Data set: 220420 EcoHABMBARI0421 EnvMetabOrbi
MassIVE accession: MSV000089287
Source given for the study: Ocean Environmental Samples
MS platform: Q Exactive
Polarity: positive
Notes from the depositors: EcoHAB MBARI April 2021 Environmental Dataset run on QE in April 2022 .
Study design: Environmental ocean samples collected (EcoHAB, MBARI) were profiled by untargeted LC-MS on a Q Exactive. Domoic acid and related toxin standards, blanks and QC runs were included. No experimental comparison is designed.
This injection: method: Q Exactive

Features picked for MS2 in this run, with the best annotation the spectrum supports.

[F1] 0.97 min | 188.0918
ABUNDANT [above 33% of base peak]: 128.0707 [C6H10NO2+ (C2H4O2 lost)], 111.0442 [C6H7O2+ (C2H7NO2 lost)], 85.0286 [C4H5O2+], 146.0814 [C6H12NO3+ (C2H2O lost)], 83.0494 [C5H7O+], 126.0551 [C6H8NO2+ (C2H6O2 lost)], 84.0446 [C4H6NO+]
LESS ABUNDANT [8-33%]: 188.0917 [C8H14NO4+ precursor], 86.0602 [C4H8NO+], 170.0814 [C8H12NO3+ (H2O lost)], 129.0548 [C6H9O3+ (C2H5NO lost)], 114.0552 [C5H8NO2+ (C3H6O2 lost)], 110.0602 [C6H8NO+ (C2H6O3 lost)], 156.0657 [C7H10NO3+ (CH4O lost)], 152.0708 [C8H10NO2+ (2 H2O lost)]
LOW ABUNDANCE [below 8%]: 82.0655 [C5H8N+], 96.0446 [C5H6NO+ (C3H8O3 lost)], 100.0758 [C5H10NO+ (C3H4O3 lost)], 99.0442 [C5H7O2+ (C3H7NO2 lost)], 98.0602 [C5H8NO+ (C3H6O3 lost)], 98.0964 [C6H12N+ (C2H2O4 lost)], 142.0863 [C7H12NO2+ (CH2O2 lost)], 170.1179, 124.0760, 140.0707, 153.0544, 83.0857, 112.0758
Ion formula C8H14NO4+; adduct and structure open. Confidence 1.00.

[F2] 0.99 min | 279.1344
ABUNDANT [above 33% of base peak]: 279.1360 [C14H19N2O4+ precursor]
LESS ABUNDANT [8-33%]: 149.0236 [C8H5O3+], 261.1236 [C14H17N2O3+ (H2O lost)]
LOW ABUNDANCE [below 8%]: 261.1597, 261.0884, 157.0867 [C8H13O3+], 233.1304, 235.1450 [C13H19N2O2+ (CO2 lost)], 219.1136 [C12H15N2O2+ (C2H4O2 lost)], 235.1080 [C12H15N2O3+ (C2H4O lost)], 217.1337 [C13H17N2O+ (CH2O3 lost)], 233.0922 [C12H13N2O3+ (C2H6O lost)], 97.0287 [C5H5O2+], 99.0441 [C5H7O2+], 262.1070 [C14H16NO4+ (NH3 lost)], 219.0570, 243.1136 [C14H15N2O2+ (2 H2O lost)], 156.0655 [C7H10NO3+], 220.0970 [C12H14NO3+ (C2H5NO lost)], 216.1226, 234.0767 [C12H12NO4+ (C2H7N lost)], 127.0389 [C6H7O3+], 125.0595 [C7H9O2+], 83.0494 [C5H7O+], 150.0771 [C5H12NO4+], 85.0286 [C4H5O2+], 244.0977 [C14H14NO3+ (H2O + NH3 lost)], 219.0771 [C11H11N2O3+ (C3H8O lost)]
Ion formula C14H19N2O4+; adduct and structure open. Confidence 0.98.

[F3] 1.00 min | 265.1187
ABUNDANT [above 33% of base peak]: 265.1201 [C13H17N2O4+ precursor]
LESS ABUNDANT [8-33%]: 188.0921 [C8H14NO4+ (C5H3N lost)], 170.0816 [C8H12NO3+ (C5H5NO lost)], 247.1083 [C13H15N2O3+ (H2O lost)], 247.1457, 126.0552 [C6H8NO2+], 111.0443 [C6H7O2+]
LOW ABUNDANCE [below 8%]: 85.0287 [C4H5O2+], 128.0708 [C6H10NO2+], 220.1182, 219.1145, 83.0492 [C5H7O+], 248.0899, 129.0547 [C6H9O3+], 110.0602 [C6H8NO+], 152.0708 [C8H10NO2+], 221.1292 [C12H17N2O2+ (CO2 lost)], 220.0979 [C12H14NO3+ (CH3NO lost)], 247.0723, 205.0981 [C11H13N2O2+ (C2H4O2 lost)], 204.1020 [C12H14NO2+ (CH3NO2 lost)], 176.1070 [C11H14NO+ (C2H3NO3 lost)], 233.1228, 202.1080, 84.0446 [C4H6NO+], 146.0815 [C6H12NO3+], 221.0932 [C11H13N2O3+ (C2H4O lost)], 114.0551 [C5H8NO2+]
Ion formula C13H17N2O4+; adduct and structure open. Confidence 0.99.

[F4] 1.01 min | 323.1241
ABUNDANT [above 33% of base peak]: 323.1249 [C15H19N2O6+ precursor]
LESS ABUNDANT [8-33%]: 305.1137 [C15H17N2O5+ (H2O lost)], 305.1501, 277.1188 [C14H17N2O4+ (CH2O2 lost)]
LOW ABUNDANCE [below 8%]: 287.1028 [C15H15N2O4+ (2 H2O lost)], 306.0996, 291.0975 [C14H15N2O5+ (CH4O lost)], 263.1035 [C13H15N2O4+ (C2H4O2 lost)], 261.1250, 306.1435, 259.1068, 279.1353 [C14H19N2O4+ (CO2 lost)], 233.1285 [C13H17N2O2+ (C2H2O4 lost)], 260.0916 [C14H14NO4+ (CH5NO2 lost)], 231.1142 [C13H15N2O2+ (C2H4O4 lost)], 216.1018 [C13H14NO2+], 278.1018 [C14H16NO5+ (CH3NO lost)], 291.1332, 234.1128 [C13H16NO3+ (C2H3NO3 lost)], 109.0648 [C7H9O+], 87.0442 [C4H7O2+], 136.0756 [C8H10NO+], 190.0864 [C11H12NO2+], 152.0710 [C8H10NO2+], 218.0821 [C12H12NO3+], 188.1070 [C12H14NO+], 83.0495 [C5H7O+], 233.0929 [C12H13N2O3+ (C3H6O3 lost)]
Ion formula C15H19N2O6+; adduct and structure open. Confidence 0.99.

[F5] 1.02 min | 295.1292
ABUNDANT [above 33% of base peak]: 295.1308 [C14H19N2O5+ precursor]
LESS ABUNDANT [8-33%]: 277.1189 [C14H17N2O4+ (H2O lost)], 218.1019 [C9H16NO5+ (C5H3N lost)]
LOW ABUNDANCE [below 8%]: 277.0828, 249.1254, 251.1394 [C13H19N2O3+ (CO2 lost)], 277.1552, 126.0553 [C6H8NO2+], 278.1100, 263.1351, 140.0711 [C7H10NO2+], 259.1076 [C14H15N2O3+ (2 H2O lost)], 111.0442 [C6H7O2+], 231.1131 [C13H15N2O2+ (CH2O2 + H2O lost)], 250.1093, 235.1075 [C12H15N2O3+ (C2H4O2 lost)], 232.0972 [C13H14NO3+ (CH5NO2 lost)], 233.0928 [C12H13N2O3+ (C2H6O2 lost)], 138.0550 [C7H8NO2+], 233.1293 [C13H17N2O2+ (CH2O3 lost)], 232.1178, 188.1079 [C12H14NO+], 200.0919 [C9H14NO4+ (C5H5NO lost)], 204.1022 [C12H14NO2+ (C2H5NO3 lost)], 168.0657 [C8H10NO3+], 188.0707 [C11H10NO2+], 251.1030 [C12H15N2O4+ (C2H4O lost)], 163.0868 [C9H11N2O+]
Ion formula C14H19N2O5+; adduct and structure open. Confidence 1.00.

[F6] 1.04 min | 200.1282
ABUNDANT [above 33% of base peak]: 200.1280 [C10H18NO3+ precursor], 88.0759 [C4H10NO+], 113.0599 [C6H9O2+ (C4H9NO lost)]
LESS ABUNDANT [8-33%]: 95.0493 [C6H7O+]
LOW ABUNDANCE [below 8%]: 127.0502, 140.0708 [C7H10NO2+ (C3H8O lost)], 182.1171 [C10H16NO2+ (H2O lost)], 128.9508, 141.0471, 158.1016, 182.0813, 126.0554 [C6H8NO2+ (C4H10O lost)], 112.0757, 150.0912, 168.1018, 164.1071, 98.0599, 86.0601, 140.1068, 84.0444, 146.9614, 158.0816, 128.0705, 111.0439, 155.0817, 108.0806, 136.0756, 158.9613
Ion formula C10H18NO3+; adduct and structure open. Confidence 1.00.

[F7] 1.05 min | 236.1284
ABUNDANT [above 33% of base peak]: 236.1280 [C13H18NO3+ precursor]
LOW ABUNDANCE [below 8%]: 218.1173 [C13H16NO2+ (H2O lost)], 176.1070 [C11H14NO+ (C2H4O2 lost)], 111.0446 [C6H7O2+], 218.0789, 204.0866, 190.0857 [C11H12NO2+ (C2H6O lost)], 162.0913 [C10H12NO+ (C3H6O2 lost)], 168.0652 [C8H10NO3+ (C5H8 lost)], 126.0550 [C6H8NO2+], 186.0759, 192.1009, 83.0492 [C5H7O+], 176.0704 [C10H10NO2+ (C3H8O lost)], 191.0815, 113.0596 [C6H9O2+], 218.1535, 97.0283 [C5H5O2+], 190.1216, 204.1219, 141.0546 [C7H9O3+ (C6H9N lost)], 174.1273 [C12H16N+ (CH2O3 lost)], 219.1131, 148.1117 [C10H14N+ (C3H4O3 lost)], 172.1117 [C12H14N+ (CH2O2 + H2O lost)], 154.0499 [C7H8NO3+ (C6H10 lost)], 159.0648, 148.0755 [C9H10NO+ (C4H8O2 lost)]
Ion formula C13H18NO3+; adduct and structure open. Confidence 0.96.

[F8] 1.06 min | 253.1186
ABUNDANT [above 33% of base peak]: 253.1194 [C12H17N2O4+ precursor]
LESS ABUNDANT [8-33%]: 235.1085 [C12H15N2O3+ (H2O lost)]
LOW ABUNDANCE [below 8%]: 207.1135 [C11H15N2O2+ (CH2O2 lost)], 235.1454, 197.1169 [C11H17O3+ (CN2O lost)], 208.0970 [C11H14NO3+ (CH3NO lost)], 236.0927 [C12H14NO4+ (NH3 lost)], 235.0729, 193.0978 [C10H13N2O2+ (C2H4O2 lost)], 194.0811 [C10H12NO3+ (C2H5NO lost)], 124.0759 [C7H10NO+], 110.0603 [C6H8NO+], 218.0816 [C12H12NO3+ (H2O + NH3 lost)], 191.0821 [C10H11N2O2+ (C2H6O2 lost)], 191.1183 [C11H15N2O+ (CH2O3 lost)], 221.0932 [C11H13N2O3+ (CH4O lost)], 107.0855 [C8H11+], 141.0546 [C7H9O3+], 209.1295 [C11H17N2O2+ (CO2 lost)], 179.1055, 180.1020 [C10H14NO2+ (C2H3NO2 lost)], 166.0858 [C9H12NO2+ (C3H5NO2 lost)], 165.0912 [C10H13O2+ (C2H4N2O2 lost)], 151.0747 [C9H11O2+], 209.0928 [C10H13N2O3+ (C2H4O lost)], 207.0778, 95.0493 [C6H7O+], 109.0651 [C7H9O+]
Ion formula C12H17N2O4+; adduct and structure open. Confidence 0.99.
